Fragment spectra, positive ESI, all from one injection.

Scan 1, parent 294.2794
142.159(1.000) C9H20N+, 100.112(0.251) C6H14N+, 294.279(0.157) C19H36NO+ precursor
Result: Ion formula C19H36NO+; adduct and structure open. Eluted at 7.8 min.

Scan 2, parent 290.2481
142.159(1.000) C9H20N+, 161.096(0.537) C11H13O+, 100.112(0.389) C6H14N+, 290.247(0.355) C19H32NO+ precursor, 130.159(0.161) C8H20N+, 272.237(0.059) C19H30N+ (loss of H2O), 133.101(0.027)
Result: C19H32NO+; most likely C19H31NO as [M+H]+. No structure assigned. Eluted at 7.8 min.
Possible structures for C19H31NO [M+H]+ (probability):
  2-(dibutylamino)-1-(2,4,6-trimethylphenyl)ethanone, CCCCN(CCCC)CC(=O)c1c(C)cc(C)cc1C, p=0.16
  other, p=0.84

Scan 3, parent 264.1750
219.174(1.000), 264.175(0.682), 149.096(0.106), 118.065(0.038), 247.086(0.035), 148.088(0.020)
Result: No confident match or formula. Eluted at 7.9 min.

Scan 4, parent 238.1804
238.180(1.000) C14H24NO2+ precursor, 95.086(0.190) C7H11+, 210.185(0.180) C13H24NO+ (loss of CO), 175.148(0.180) C13H19+ (loss of CH5NO2), 192.175(0.177) C13H22N+ (loss of CH2O2), 109.101(0.136) C8H13+, 81.070(0.128) C6H9+, 119.085(0.086) C9H11+, 83.086(0.077) C6H11+, 193.159(0.074) C13H21O+ (loss of CH3NO)
Result: Ion formula C14H24NO2+; adduct and structure open. Eluted at 8.0 min.

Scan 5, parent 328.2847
142.159(1.000) C9H20N+, 328.288(0.413) C19H38NO3+ precursor, 100.112(0.260) C6H14N+, 199.133(0.098) C11H19O3+, 153.127(0.067) C10H17O+, 130.159(0.040)
Result: Ion formula C19H38NO3+; adduct and structure open. Eluted at 8.1 min.

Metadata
Source given for the study: environmental samples
Instrument: Q Exactive
Preparation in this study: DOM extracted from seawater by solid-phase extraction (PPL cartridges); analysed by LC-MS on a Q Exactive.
Extract: solid-phase extraction (PPL)
Material: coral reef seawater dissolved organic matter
Setting: coral reef
Method: Q Exactive LC-MS
Study: DOM - Curacao Coral Reef
